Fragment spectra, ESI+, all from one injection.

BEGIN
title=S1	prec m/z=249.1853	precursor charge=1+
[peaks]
161.096[100] C11H13O+
150.068[23] C9H10O2+•
249.185[16] C16H25O2+ precursor
162.100[10]
193.123[8] C12H17O2+
176.120[7]
160.125[6]
133.102[4]
END
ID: Ion formula C16H25O2+; adduct and structure open. (p = 0.96). tR 4.5 min.

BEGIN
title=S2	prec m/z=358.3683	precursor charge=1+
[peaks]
358.369[100] C22H48NO2+ precursor
296.296[50] C19H38NO+
297.299[10]
340.358[4] C22H46NO+
106.087[2]
END
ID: Ion formula C22H48NO2+; adduct and structure open. (p = 0.92). tR 4.5 min.

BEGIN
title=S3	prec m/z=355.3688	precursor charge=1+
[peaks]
324.327[100] C21H42NO+
325.330[19]
338.342[16] C22H44NO+
355.369[13] C22H47N2O+ precursor
308.900[8]
91.058[5]
109.102[5] C8H13+
339.346[4]
97.102[3]
95.086[3]
72.082[3]
END
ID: C22H47N2O+; most likely C22H46N2O as [M+H]+. No structure assigned. (p = 0.98). tR 4.5 min.
Chance of each structure for C22H46N2O [M+H]+: N-[3-(methylamino)propyl]octadecanamide, CCCCCCCCCCCCCCCCCC(=O)NCCCNC, p=18%; something else, p=82%

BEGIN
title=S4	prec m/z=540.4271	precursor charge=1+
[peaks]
340.322[100] C21H42NO2+
123.117[40] C9H15+
283.264[28] C18H35O2+
341.325[16]
102.092[14] C5H12NO+
81.071[6] C6H9+
366.337[4] C23H44NO2+
124.121[4]
540.428[3] C31H58NO6+ precursor
END
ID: Ion formula C31H58NO6+; adduct and structure open. Class: Fatty Acyls. (p = 0.96). tR 4.5 min.

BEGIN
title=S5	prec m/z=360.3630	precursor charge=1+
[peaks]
360.363[100] C25H46N+ precursor
268.301[32] C18H38N+
91.055[31] C7H7+
58.066[7] C3H8N+
269.304[5]
298.302[4]
72.082[3] C4H10N+
92.058[2]
165.128[2]
70.066[1]
95.086[1]
135.970[1]
END
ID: Cetalkonium, CCCCCCCCCCCCCCCC[N+](C)(C)Cc1ccccc1 or a close isomer (C25H46N, [M]+). Class: Benzene and substituted derivatives. (p = 0.94). tR 4.6 min.
Chance of each structure for C25H46N [M]+: Cetalkonium, CCCCCCCCCCCCCCCC[N+](C)(C)Cc1ccccc1, p=94%; something else, p=6%

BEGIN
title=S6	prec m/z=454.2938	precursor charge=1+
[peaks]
313.274[100] C19H37O3+
314.277[18]
62.061[15] C2H8NO+
354.337[12]
155.011[9] C3H8O5P+
282.280[9] C18H36NO+
95.086[6] C7H11+
71.086[5] C5H11+
57.071[5] C4H9+
297.279[5] C19H37O2+
85.102[4] C6H13+
109.102[4]
83.086[4]
123.117[3]
239.237[3]
81.071[3]
END
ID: [M+H]+ of LPE 16:0, C21H44NO7P (rule-based lipid annotation). tR 4.6 min.

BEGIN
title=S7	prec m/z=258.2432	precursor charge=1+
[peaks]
230.248[100] C14H32NO+
258.244[49] C15H32NO2+ precursor
240.233[37] C15H30NO+
231.252[13]
212.238[8] C14H30N+
62.061[6] C2H8NO+
72.045[6] C3H6NO+
57.071[5] C4H9+
241.236[5]
71.086[4]
END
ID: C15H32NO2+; most likely C15H31NO2 as [M+H]+. No structure assigned. (p = 0.93). tR 4.6 min.

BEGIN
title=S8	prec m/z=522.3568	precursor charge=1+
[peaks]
184.074[100] C5H15NO4P+
104.108[72] C5H14NO+
86.097[10] C5H12N+
185.077[4]
END
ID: [M+H]+ of LPC 18:1, C26H52NO7P (rule-based lipid annotation). The chain is known only by its carbons and double bonds. tR 4.7 min.

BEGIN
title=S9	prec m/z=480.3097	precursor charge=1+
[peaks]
339.290[100] C21H39O3+
340.293[19]
62.061[16] C2H8NO+
308.296[10] C20H38NO+
155.011[9] C3H8O5P+
95.086[7] C7H11+
81.071[5] C6H9+
97.102[5] C7H13+
83.086[5] C6H11+
109.102[5] C8H13+
121.102[4] C9H13+
265.253[4]
69.071[4]
135.117[4]
149.133[3]
END
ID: Level 3: LPE 18:1 | C23H46NO7P | [M+H]+. tR 4.7 min.

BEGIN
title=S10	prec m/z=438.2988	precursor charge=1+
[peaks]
266.285[100] C18H36N+
284.295[33] C18H38NO+
267.288[17]
364.262[7] C18H39NO4P+
285.298[5]
57.071[5]
303.960[5]
149.024[5]
155.011[4] C3H8O5P+
420.287[4]
84.082[3] C5H10N+
END
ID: Level 3: C21H44NO6P | [M+H]+ | LPE O-16:1 or isomer. (ether lysophosphatidylethanolamine). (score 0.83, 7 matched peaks). tR 4.7 min.

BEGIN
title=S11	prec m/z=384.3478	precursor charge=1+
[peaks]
324.327[100] C21H42NO+
327.142[54]
97.102[35] C7H13+
109.102[33] C8H13+
95.086[32] C7H11+
267.122[30]
343.132[26]
83.086[25] C6H11+
137.133[21] C10H17+
135.117[21] C10H15+
149.133[20] C11H17+
81.071[19] C6H9+
121.102[18] C9H13+
123.117[18] C9H15+
338.343[17] C22H44NO+
303.305[17] C22H39+
69.071[16] C5H9+
71.086[16] C5H11+
END
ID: Ion formula C23H46NO3+; adduct and structure open. (p = 0.99). tR 4.8 min.

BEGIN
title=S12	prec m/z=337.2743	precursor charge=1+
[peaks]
97.102[100] C7H13+
83.086[84] C6H11+
95.086[77] C7H11+
109.102[75] C8H13+
135.117[64] C10H15+
111.117[59] C8H15+
69.071[52] C5H9+
121.102[50] C9H13+
149.133[50] C11H17+
81.071[49] C6H9+
123.117[48] C9H15+
57.071[38] C4H9+
71.086[38] C5H11+
114.092[37]
191.180[33] C14H23+
125.096[30] C8H13O+
303.305[29]
163.149[29] C12H19+
END
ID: Ion formula C21H37O3+; adduct and structure open. (p = 0.99). tR 4.8 min.

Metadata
Source: Mus musculus
Instrument: Q Exactive Plus
Treatment: imidacloprid
Material: cells
Strain: Neuro-2a
Study: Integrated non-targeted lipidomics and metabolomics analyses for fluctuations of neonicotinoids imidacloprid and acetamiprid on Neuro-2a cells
